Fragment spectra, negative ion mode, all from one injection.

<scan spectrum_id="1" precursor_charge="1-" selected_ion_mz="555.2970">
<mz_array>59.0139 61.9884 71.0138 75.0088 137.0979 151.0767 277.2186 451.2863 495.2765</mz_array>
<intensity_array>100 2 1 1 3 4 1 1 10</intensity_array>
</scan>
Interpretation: C32H43O8-; most likely C32H44O8 as [M-H]-. No structure assigned. CE 27.5.
Peak formulas, by exact mass: 59.0139 C2H3O2- | 495.2765 C30H39O6- loss of C2H4O2

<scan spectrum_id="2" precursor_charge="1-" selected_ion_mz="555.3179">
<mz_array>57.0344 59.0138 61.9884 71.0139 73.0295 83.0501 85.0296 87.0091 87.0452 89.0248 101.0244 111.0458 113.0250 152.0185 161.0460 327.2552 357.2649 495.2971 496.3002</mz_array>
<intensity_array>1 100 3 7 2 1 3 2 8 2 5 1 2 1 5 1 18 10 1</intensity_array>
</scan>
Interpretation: Composition C29H47O10-; not identified further. CE 27.5.
Peak formulas, by exact mass: 59.0138 C2H3O2- | 71.0139 C3H3O2- | 87.0452 C4H7O2- | 101.0244 C4H5O3- | 161.0460 C6H9O5- | 357.2649 C20H37O5- loss of C9H10O5 | 495.2971 C27H43O8- loss of C2H4O2

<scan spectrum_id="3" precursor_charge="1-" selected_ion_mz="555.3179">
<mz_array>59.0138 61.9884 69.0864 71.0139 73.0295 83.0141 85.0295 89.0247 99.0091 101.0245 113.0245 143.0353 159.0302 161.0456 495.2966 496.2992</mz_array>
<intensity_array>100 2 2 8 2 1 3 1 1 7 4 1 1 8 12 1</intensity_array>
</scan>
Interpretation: Composition C29H47O10-; not identified further. CE 27.5.
Peak formulas, by exact mass: 59.0138 C2H3O2- | 71.0139 C3H3O2- | 101.0245 C4H5O3- | 161.0456 C6H9O5- | 495.2966 C27H43O8- loss of C2H4O2

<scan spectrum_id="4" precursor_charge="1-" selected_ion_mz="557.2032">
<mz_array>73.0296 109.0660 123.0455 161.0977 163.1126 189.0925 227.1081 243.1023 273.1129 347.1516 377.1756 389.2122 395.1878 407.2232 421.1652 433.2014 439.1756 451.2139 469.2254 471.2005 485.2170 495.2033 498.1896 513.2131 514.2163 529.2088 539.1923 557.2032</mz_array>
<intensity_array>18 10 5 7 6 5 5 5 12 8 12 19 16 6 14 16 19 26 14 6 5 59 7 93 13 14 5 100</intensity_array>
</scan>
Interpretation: C29H33O11-; most likely C29H34O11 as [M-H]-. No structure assigned. CE 27.5.
Peak formulas, by exact mass: 73.0296 C3H5O2- | 109.0660 C7H9O- | 123.0455 C7H7O2- | 161.0977 C11H13O- | 163.1126 C11H15O- | 189.0925 C12H13O2- | 227.1081 C15H15O2- | 243.1023 C15H15O3- | 273.1129 C16H17O4- | 347.1516 C19H23O6- | 377.1756 C24H25O4- loss of C5H8O7 | 389.2122 C26H29O3- loss of C3H4O8 | 395.1878 C24H27O5- loss of C5H6O6 | 407.2232 C26H31O4- loss of C3H2O7 | 421.1652 C25H25O6- loss of C4H8O5 | 433.2014 C27H29O5- loss of C2H4O6 | 439.1756 C25H27O7- loss of C4H6O4 | 451.2139 C27H31O6- loss of C2H2O5 | 469.2254 C27H33O7- loss of C2O4 | 495.2033 C28H31O8- loss of CH2O3 | 513.2131 C28H33O9- loss of CO2 | 529.2088 C28H33O10- loss of CO | 539.1923 C29H31O10- loss of H2O | 557.2032 C29H33O11- (precursor)

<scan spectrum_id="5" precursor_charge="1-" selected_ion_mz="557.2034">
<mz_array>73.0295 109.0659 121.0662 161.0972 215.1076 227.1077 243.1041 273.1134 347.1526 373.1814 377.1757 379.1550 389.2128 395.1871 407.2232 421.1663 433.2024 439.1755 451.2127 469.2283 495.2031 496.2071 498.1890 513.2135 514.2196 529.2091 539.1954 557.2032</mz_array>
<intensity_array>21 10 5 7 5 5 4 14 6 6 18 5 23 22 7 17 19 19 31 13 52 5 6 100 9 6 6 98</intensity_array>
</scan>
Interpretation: C29H33O11-; most likely C29H34O11 as [M-H]-. No structure assigned. CE 27.5.
Peak formulas, by exact mass: 73.0295 C3H5O2- | 109.0659 C7H9O- | 121.0662 C8H9O- | 161.0972 C11H13O- | 215.1076 C14H15O2- | 227.1077 C15H15O2- | 273.1134 C16H17O4- | 373.1814 C25H25O3- loss of C4H8O8 | 377.1757 C24H25O4- loss of C5H8O7 | 379.1550 C23H23O5- loss of C6H10O6 | 389.2128 C26H29O3- loss of C3H4O8 | 395.1871 C24H27O5- loss of C5H6O6 | 407.2232 C26H31O4- loss of C3H2O7 | 421.1663 C25H25O6- loss of C4H8O5 | 433.2024 C27H29O5- loss of C2H4O6 | 451.2127 C27H31O6- loss of C2H2O5 | 495.2031 C28H31O8- loss of CH2O3 | 513.2135 C28H33O9- loss of CO2 | 529.2091 C28H33O10- loss of CO | 557.2032 C29H33O11- (precursor)

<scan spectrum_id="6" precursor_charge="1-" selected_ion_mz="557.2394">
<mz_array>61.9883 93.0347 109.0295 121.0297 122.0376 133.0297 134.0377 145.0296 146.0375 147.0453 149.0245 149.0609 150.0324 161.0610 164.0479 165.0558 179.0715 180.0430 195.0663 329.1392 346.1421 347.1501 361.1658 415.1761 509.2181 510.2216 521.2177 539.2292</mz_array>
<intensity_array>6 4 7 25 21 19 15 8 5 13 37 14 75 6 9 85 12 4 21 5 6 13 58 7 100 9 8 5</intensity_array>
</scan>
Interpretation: Composition C30H37O10-; not identified further. CE 27.5.
Peak formulas, by exact mass: 93.0347 C6H5O- | 109.0295 C6H5O2- | 121.0297 C7H5O2- | 122.0376 C7H6O2-• | 133.0297 C8H5O2- | 134.0377 C8H6O2-• | 145.0296 C9H5O2- | 147.0453 C9H7O2- | 149.0245 C8H5O3- | 149.0609 C9H9O2- | 150.0324 C8H6O3-• | 161.0610 C10H9O2- | 165.0558 C9H9O3- | 179.0715 C10H11O3- | 195.0663 C10H11O4- | 329.1392 C19H21O5- | 347.1501 C19H23O6- | 361.1658 C20H25O6- loss of C10H12O4 | 415.1761 C23H27O7- loss of C7H10O3 | 509.2181 C29H33O8- loss of CH4O2 | 521.2177 C30H33O8- loss of 2 H2O | 539.2292 C30H35O9- loss of H2O

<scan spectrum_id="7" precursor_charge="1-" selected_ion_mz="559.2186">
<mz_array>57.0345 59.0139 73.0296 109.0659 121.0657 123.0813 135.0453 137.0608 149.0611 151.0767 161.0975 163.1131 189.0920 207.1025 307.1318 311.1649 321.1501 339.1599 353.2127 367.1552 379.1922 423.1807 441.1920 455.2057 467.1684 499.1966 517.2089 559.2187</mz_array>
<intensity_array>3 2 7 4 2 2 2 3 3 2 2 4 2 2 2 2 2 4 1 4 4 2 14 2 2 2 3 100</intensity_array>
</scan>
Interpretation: Composition C29H35O11-; not identified further. CE 27.5.
Peak formulas, by exact mass: 57.0345 C3H5O- | 59.0139 C2H3O2- | 73.0296 C3H5O2- | 109.0659 C7H9O- | 121.0657 C8H9O- | 123.0813 C8H11O- | 135.0453 C8H7O2- | 137.0608 C8H9O2- | 149.0611 C9H9O2- | 151.0767 C9H11O2- | 161.0975 C11H13O- | 163.1131 C11H15O- | 189.0920 C12H13O2- | 207.1025 C12H15O3- | 311.1649 C20H23O3- | 321.1501 C21H21O3- | 339.1599 C21H23O4- | 353.2127 C23H29O3- | 367.1552 C22H23O5- loss of C7H12O6 | 379.1922 C24H27O4- loss of C5H8O7 | 423.1807 C25H27O6- loss of C4H8O5 | 441.1920 C25H29O7- loss of C4H6O4 | 499.1966 C27H31O9- loss of C2H4O2 | 517.2089 C27H33O10- loss of C2H2O | 559.2187 C29H35O11- (precursor)

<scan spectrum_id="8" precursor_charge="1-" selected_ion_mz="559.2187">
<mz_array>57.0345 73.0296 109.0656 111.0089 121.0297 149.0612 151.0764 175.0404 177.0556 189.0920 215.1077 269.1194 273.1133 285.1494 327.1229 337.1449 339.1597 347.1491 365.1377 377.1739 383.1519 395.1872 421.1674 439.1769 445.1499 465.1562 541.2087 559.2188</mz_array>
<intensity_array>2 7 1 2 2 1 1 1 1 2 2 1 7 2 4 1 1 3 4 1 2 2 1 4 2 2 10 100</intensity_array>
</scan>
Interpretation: Composition C29H35O11-; not identified further. CE 27.5.
Peak formulas, by exact mass: 57.0345 C3H5O- | 73.0296 C3H5O2- | 109.0656 C7H9O- | 111.0089 C5H3O3- | 121.0297 C7H5O2- | 149.0612 C9H9O2- | 151.0764 C9H11O2- | 175.0404 C10H7O3- | 177.0556 C10H9O3- | 189.0920 C12H13O2- | 215.1077 C14H15O2- | 269.1194 C17H17O3- | 273.1133 C16H17O4- | 285.1494 C18H21O3- | 337.1449 C21H21O4- | 383.1519 C22H23O6- loss of C7H12O5 | 395.1872 C24H27O5- loss of C5H8O6 | 421.1674 C25H25O6- loss of C4H10O5 | 439.1769 C25H27O7- loss of C4H8O4 | 445.1499 C23H25O9- loss of C6H10O2 | 465.1562 C26H25O8- loss of C3H10O3 | 541.2087 C29H33O10- loss of H2O | 559.2188 C29H35O11- (precursor)

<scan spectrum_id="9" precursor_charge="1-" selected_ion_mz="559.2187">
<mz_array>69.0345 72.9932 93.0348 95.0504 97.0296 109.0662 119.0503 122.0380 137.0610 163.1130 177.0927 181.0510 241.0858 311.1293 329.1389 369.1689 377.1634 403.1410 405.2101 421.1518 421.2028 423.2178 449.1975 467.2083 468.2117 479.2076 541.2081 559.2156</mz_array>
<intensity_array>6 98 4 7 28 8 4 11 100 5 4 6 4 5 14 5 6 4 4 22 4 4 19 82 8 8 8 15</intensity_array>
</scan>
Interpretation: Composition C29H35O11-; not identified further. CE 27.5.
Peak formulas, by exact mass: 69.0345 C4H5O- | 72.9932 C2HO3- | 95.0504 C6H7O- | 97.0296 C5H5O2- | 109.0662 C7H9O- | 122.0380 C7H6O2-• | 137.0610 C8H9O2- | 163.1130 C11H15O- | 181.0510 C9H9O4- | 311.1293 C19H19O4- | 421.1518 C21H25O9- loss of C8H10O2 | 421.2028 C26H29O5- loss of C3H6O6 | 423.2178 C26H31O5- loss of C3H4O6 | 449.1975 C27H29O6- loss of C2H6O5 | 467.2083 C27H31O7- loss of C2H4O4 | 479.2076 C28H31O7- loss of CH4O4 | 541.2081 C29H33O10- loss of H2O | 559.2156 C29H35O11- (precursor)

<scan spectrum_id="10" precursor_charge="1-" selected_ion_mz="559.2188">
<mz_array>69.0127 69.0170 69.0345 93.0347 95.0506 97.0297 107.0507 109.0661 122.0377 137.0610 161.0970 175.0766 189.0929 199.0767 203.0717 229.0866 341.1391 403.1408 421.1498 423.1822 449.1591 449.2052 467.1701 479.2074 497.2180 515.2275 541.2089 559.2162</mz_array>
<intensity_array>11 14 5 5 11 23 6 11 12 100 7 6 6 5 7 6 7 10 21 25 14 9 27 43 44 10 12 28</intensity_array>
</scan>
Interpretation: Composition C29H35O11-; not identified further. CE 27.5.
Peak formulas, by exact mass: 69.0345 C4H5O- | 93.0347 C6H5O- | 95.0506 C6H7O- | 97.0297 C5H5O2- | 107.0507 C7H7O- | 109.0661 C7H9O- | 122.0377 C7H6O2-• | 137.0610 C8H9O2- | 161.0970 C11H13O- | 175.0766 C11H11O2- | 189.0929 C12H13O2- | 199.0767 C13H11O2- | 203.0717 C12H11O3- | 229.0866 C14H13O3- | 341.1391 C20H21O5- | 403.1408 C21H23O8- loss of C8H12O3 | 421.1498 C21H25O9- loss of C8H10O2 | 423.1822 C25H27O6- loss of C4H8O5 | 479.2074 C28H31O7- loss of CH4O4 | 497.2180 C28H33O8- loss of CH2O3 | 541.2089 C29H33O10- loss of H2O | 559.2162 C29H35O11- (precursor)

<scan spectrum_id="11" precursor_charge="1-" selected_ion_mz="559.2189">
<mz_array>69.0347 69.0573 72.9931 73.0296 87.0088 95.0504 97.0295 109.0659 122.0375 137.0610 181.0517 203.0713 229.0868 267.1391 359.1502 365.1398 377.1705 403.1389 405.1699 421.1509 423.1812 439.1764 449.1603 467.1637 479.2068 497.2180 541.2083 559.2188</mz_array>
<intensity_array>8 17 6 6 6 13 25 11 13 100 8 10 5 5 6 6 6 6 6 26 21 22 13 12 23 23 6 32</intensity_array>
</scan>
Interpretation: Composition C29H35O11-; not identified further. CE 27.5.
Peak formulas, by exact mass: 69.0347 C4H5O- | 72.9931 C2HO3- | 73.0296 C3H5O2- | 87.0088 C3H3O3- | 95.0504 C6H7O- | 97.0295 C5H5O2- | 109.0659 C7H9O- | 122.0375 C7H6O2-• | 137.0610 C8H9O2- | 181.0517 C9H9O4- | 203.0713 C12H11O3- | 229.0868 C14H13O3- | 267.1391 C18H19O2- | 359.1502 C20H23O6- | 365.1398 C22H21O5- loss of C7H14O6 | 421.1509 C21H25O9- loss of C8H10O2 | 423.1812 C25H27O6- loss of C4H8O5 | 439.1764 C25H27O7- loss of C4H8O4 | 449.1603 C26H25O7- loss of C3H10O4 | 479.2068 C28H31O7- loss of CH4O4 | 497.2180 C28H33O8- loss of CH2O3 | 541.2083 C29H33O10- loss of H2O | 559.2188 C29H35O11- (precursor)

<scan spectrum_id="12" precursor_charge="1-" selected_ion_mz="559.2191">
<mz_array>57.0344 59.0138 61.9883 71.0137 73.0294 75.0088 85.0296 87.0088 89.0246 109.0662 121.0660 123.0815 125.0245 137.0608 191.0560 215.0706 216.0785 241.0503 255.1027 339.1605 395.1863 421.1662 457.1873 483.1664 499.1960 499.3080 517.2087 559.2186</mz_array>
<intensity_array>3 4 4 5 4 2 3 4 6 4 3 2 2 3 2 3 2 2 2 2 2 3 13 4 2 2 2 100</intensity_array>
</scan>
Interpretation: Composition C29H35O11-; not identified further. CE 27.5.
Peak formulas, by exact mass: 57.0344 C3H5O- | 59.0138 C2H3O2- | 71.0137 C3H3O2- | 73.0294 C3H5O2- | 75.0088 C2H3O3- | 85.0296 C4H5O2- | 87.0088 C3H3O3- | 89.0246 C3H5O3- | 109.0662 C7H9O- | 121.0660 C8H9O- | 123.0815 C8H11O- | 125.0245 C6H5O3- | 137.0608 C8H9O2- | 191.0560 C7H11O6- | 241.0503 C14H9O4- | 255.1027 C16H15O3- | 339.1605 C21H23O4- | 395.1863 C24H27O5- loss of C5H8O6 | 421.1662 C25H25O6- loss of C4H10O5 | 457.1873 C25H29O8- loss of C4H6O3 | 483.1664 C26H27O9- loss of C3H8O2 | 517.2087 C27H33O10- loss of C2H2O | 559.2186 C29H35O11- (precursor)

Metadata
Source given for the study: Schisandra chinensis
Mass spectrometer: Q Exactive
Dataset: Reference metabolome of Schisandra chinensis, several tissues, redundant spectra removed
